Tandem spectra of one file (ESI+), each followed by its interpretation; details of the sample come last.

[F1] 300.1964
134.060: 29 "C8H8NO+"
146.060: 23 "C9H8NO+"
188.071: 37 "C11H10NO2+"
189.079: 521
190.083: 72
200.071: 66 "C12H10NO2+"
202.087: 66 "C12H12NO2+"
203.093: 27
214.087: 49 "C13H12NO2+"
216.102: 24 "C13H14NO2+"
300.196: 999 "precursor"
What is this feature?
Ion C19H26NO2+, likely [M+H]+ of C19H25NO2; structure open. Retention time: 10.3 min.
Ranked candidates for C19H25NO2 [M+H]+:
1-hydroxy-3-methyl-2-[(E)-non-2-enyl]quinolin-4-one, CCCCCCC=CCc1c(C)c(=O)c2ccccc2n1O: 0.30
CCCCCCC=CCc1[nH]c2cccc(O)c2c(=O)c1C (in silico): 0.06
none of these: 0.64

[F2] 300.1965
134.060: 31 "C8H8NO+"
146.061: 25 "C9H8NO+"
160.076: 23 "C10H10NO+"
188.071: 42 "C11H10NO2+"
189.079: 527
190.083: 75
200.071: 72 "C12H10NO2+"
202.087: 70 "C12H12NO2+"
203.093: 31
214.087: 55 "C13H12NO2+"
216.102: 23 "C13H14NO2+"
300.196: 999 "precursor"
Annotation?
Ion C19H26NO2+, likely [M+H]+ of C19H25NO2; structure open. Retention time: 10.4 min.
Ranked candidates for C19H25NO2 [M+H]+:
1-hydroxy-3-methyl-2-[(E)-non-2-enyl]quinolin-4-one, CCCCCCC=CCc1c(C)c(=O)c2ccccc2n1O: 0.30
CCCCCCC=CCc1[nH]c2cccc(O)c2c(=O)c1C (in silico): 0.06
none of these: 0.64

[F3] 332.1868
97.102: 130 "C7H13+"
130.066: 167 "C9H8N+"
132.044: 495 "C8H6NO+"
144.081: 121 "C10H10N+"
146.060: 999 "C9H8NO+"
158.061: 175 "C10H8NO+"
172.077: 169 "C11H10NO+"
173.084: 376
176.071: 190 "C10H10NO2+"
188.072: 139 "C11H10NO2+"
202.087: 776 "C12H12NO2+"
203.090: 132
218.081: 120 "C12H12NO3+"
332.186: 512 "precursor"
What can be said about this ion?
Composition C19H26NO4+; not identified further. Retention time: 10.4 min.

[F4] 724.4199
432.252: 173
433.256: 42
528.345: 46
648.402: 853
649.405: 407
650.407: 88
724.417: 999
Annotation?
No annotation. Retention time: 10.4 min.

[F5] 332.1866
130.066: 101 "C9H8N+"
132.045: 381 "C8H6NO+"
144.081: 127 "C10H10N+"
146.061: 734 "C9H8NO+"
158.060: 176 "C10H8NO+"
172.077: 212 "C11H10NO+"
173.084: 645
174.090: 148
176.071: 232 "C10H10NO2+"
188.072: 156 "C11H10NO2+"
202.087: 999 "C12H12NO2+"
203.091: 164
218.080: 120 "C12H12NO3+"
332.187: 457 "precursor"
Annotation?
Composition C19H26NO4+; not identified further. Retention time: 10.4 min.

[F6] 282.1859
144.081: 61 "C10H10N+"
167.143: 116 "C11H19O+"
173.084: 268
184.076: 94 "C12H10NO+"
196.076: 43 "C13H10NO+"
197.084: 145
198.091: 101 "C13H12NO+"
210.092: 95 "C14H12NO+"
211.100: 38
224.108: 91 "C15H14NO+"
225.116: 37
238.123: 58 "C16H16NO+"
238.253: 67
282.185: 999 "precursor"
Identity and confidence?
Formula C19H23NO ([M+H]+), rings plus double bonds: 9. No structure assigned. Retention time: 10.5 min.

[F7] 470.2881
75.045: 59 "C3H7O2+"
83.086: 72 "C6H11+"
97.101: 60 "C7H13+"
98.985: 44 "H4O4P+"
216.063: 50 "C5H15NO6P+"
329.269: 999 "C19H37O4+"
330.273: 233
470.288: 232 "precursor"
What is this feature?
Composition C21H45NO8P+; not identified further. Retention time: 10.5 min.

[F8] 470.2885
75.045: 63
83.086: 69 "C6H11+"
97.102: 55 "C7H13+"
329.269: 999 "C19H37O4+"
330.272: 206
470.285: 178 "precursor"
Identity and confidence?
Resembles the [M+H]+ spectrum of LPE 16:1 (m/z 452.2772); the precursor differs by +H2O. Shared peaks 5, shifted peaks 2. Ion formula C21H45NO8P+. The formula is firmer than the structure. Retention time: 10.5 min.

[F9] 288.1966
144.046: 23 "C9H6NO+"
158.060: 34 "C10H8NO+"
159.068: 413
160.071: 50
162.056: 96 "C9H8NO2+"
172.076: 63 "C11H10NO+"
173.082: 31
175.063: 22
186.092: 87 "C12H12NO+"
286.180: 46
288.196: 999 "precursor"
What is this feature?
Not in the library, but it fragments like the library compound (CCCCCCCCCc1c(C)c(O)c2ccccc2[n+]1[O-]) offset by -14.0157 = -CH2. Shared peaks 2, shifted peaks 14. That gives C18H25NO2 ([M+H]+). Probably one CH2 fewer (demethylated form or lower homolog); the site is not known. The scaffold is a hypothesis. Retention time: 10.6 min.

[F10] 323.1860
83.087: 103 "C6H11+"
136.988: 90
167.143: 999 "C11H19O+"
168.146: 110
183.030: 109 "C8H7O5+"
201.038: 65
305.176: 141 "C18H25O4+"
323.186: 131 "precursor"
Which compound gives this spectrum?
Ion C18H27O5+, likely [M+H]+ of C18H26O5; structure open. Retention time: 10.6 min.

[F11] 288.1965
144.044: 41 "C9H6NO+"
158.060: 26 "C10H8NO+"
159.068: 409
160.073: 37
162.055: 96 "C9H8NO2+"
172.076: 85 "C11H10NO+"
173.082: 21
175.063: 22
186.092: 98 "C12H12NO+"
286.181: 48
288.196: 999 "precursor"
Which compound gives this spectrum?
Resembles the [M+H]+ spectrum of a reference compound (CCCCCCCCCc1c(C)c(O)c2ccccc2[n+]1[O-], m/z 302.2115); the precursor differs by -CH2. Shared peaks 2, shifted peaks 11. Likely C18H25NO2, observed as [M+H]+. Suggests one CH2 fewer (demethylated form or lower homolog). The link is tentative. Retention time: 10.6 min.

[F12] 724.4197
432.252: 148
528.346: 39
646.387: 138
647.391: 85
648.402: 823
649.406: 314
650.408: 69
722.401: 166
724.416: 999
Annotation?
No annotation. Retention time: 10.7 min.

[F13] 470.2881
75.044: 86 "C3H7O2+"
97.102: 78 "C7H13+"
98.984: 397 "H4O4P+"
111.118: 54 "C8H15+"
155.011: 569 "C3H8O5P+"
173.021: 88 "C3H10O6P+"
216.065: 107
329.269: 781 "C19H37O4+"
330.272: 171
409.235: 460 "C19H38O7P+"
410.240: 119
452.277: 359 "C21H43NO7P+"
453.280: 89
470.288: 999 "precursor"
Identity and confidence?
Ion C21H45NO8P+, likely [M+H]+ of C21H44NO8P; structure open. Retention time: 10.7 min.
Ranked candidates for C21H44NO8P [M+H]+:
NCCOP(=O)(O)OCC(O)COCCCCCCCCCCCCCCCC(=O)O (in silico): 0.10
none of these: 0.90

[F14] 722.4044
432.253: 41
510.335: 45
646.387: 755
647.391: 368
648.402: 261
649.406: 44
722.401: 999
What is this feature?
Not annotated. Retention time: 10.7 min.

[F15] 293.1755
71.013: 61 "C3H3O2+"
83.013: 240 "C4H3O2+"
97.028: 48 "C5H5O2+"
97.065: 41 "C6H9O+"
125.024: 999 "C6H5O3+"
125.060: 55 "C7H9O2+"
126.027: 67
151.148: 69 "C11H19+"
153.019: 341 "C7H5O4+"
195.066: 68 "C10H11O4+"
275.165: 83 "C17H23O3+"
293.175: 434 "precursor"
Annotation?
Composition C17H25O4+; not identified further. Retention time: 10.8 min.

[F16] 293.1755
71.013: 42 "C3H3O2+"
83.013: 296 "C4H3O2+"
95.086: 43 "C7H11+"
97.065: 41 "C6H9O+"
125.024: 999 "C6H5O3+"
125.060: 55 "C7H9O2+"
126.027: 64
151.148: 71 "C11H19+"
153.019: 304 "C7H5O4+"
195.066: 69 "C10H11O4+"
275.166: 95 "C17H23O3+"
293.175: 414 "precursor"
Best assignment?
Composition C17H25O4+; not identified further. Retention time: 10.8 min.

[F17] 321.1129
207.081: 151 "C15H11O+"
235.076: 127
246.068: 143
258.068: 999
259.072: 221
273.055: 100
274.063: 600
275.067: 127
278.095: 133
289.086: 966 "C19H13O3+"
290.090: 179
293.118: 218
306.089: 102
321.113: 188 "precursor"
Which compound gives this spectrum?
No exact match. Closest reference: Terphenyllin, COc1cc(-c2ccc(O)cc2)c(OC)c(O)c1-c1ccc(O)cc1 ([M+H]+ 339.1227), shifted by -18.0106 (-H2O). 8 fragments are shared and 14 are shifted. Ion formula C20H17O4+. The formula is firmer than the structure. Retention time: 10.8 min.

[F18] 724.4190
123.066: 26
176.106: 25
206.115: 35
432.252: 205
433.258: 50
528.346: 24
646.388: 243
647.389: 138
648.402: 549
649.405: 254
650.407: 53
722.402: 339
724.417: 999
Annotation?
No annotation. Retention time: 10.8 min.

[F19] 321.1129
207.081: 155 "C15H11O+"
235.076: 113
246.068: 162
258.068: 999
259.072: 194
263.070: 94 "C17H11O3+"
273.055: 104
274.062: 603
275.067: 134
278.095: 143
289.086: 924 "C19H13O3+"
290.091: 177
293.117: 194
321.113: 157 "precursor"
What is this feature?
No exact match. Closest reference: Terphenyllin, COc1cc(-c2ccc(O)cc2)c(OC)c(O)c1-c1ccc(O)cc1 ([M+H]+ 339.1227), shifted by -18.0106 (-H2O). 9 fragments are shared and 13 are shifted. That gives C20H17O4+. The scaffold is a hypothesis. Retention time: 10.8 min.

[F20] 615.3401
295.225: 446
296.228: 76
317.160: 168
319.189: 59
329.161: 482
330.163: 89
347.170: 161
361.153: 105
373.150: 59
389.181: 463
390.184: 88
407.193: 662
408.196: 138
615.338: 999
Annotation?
Not annotated. Retention time: 10.8 min.

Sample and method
Organism: Burkholderia
Acquired on: impact
Strain: Burkholderia multivorans CF-1
Extract: ethyl acetate
Time: 24 h
Medium: LB
Project: Burkholderia trimethoprim LB
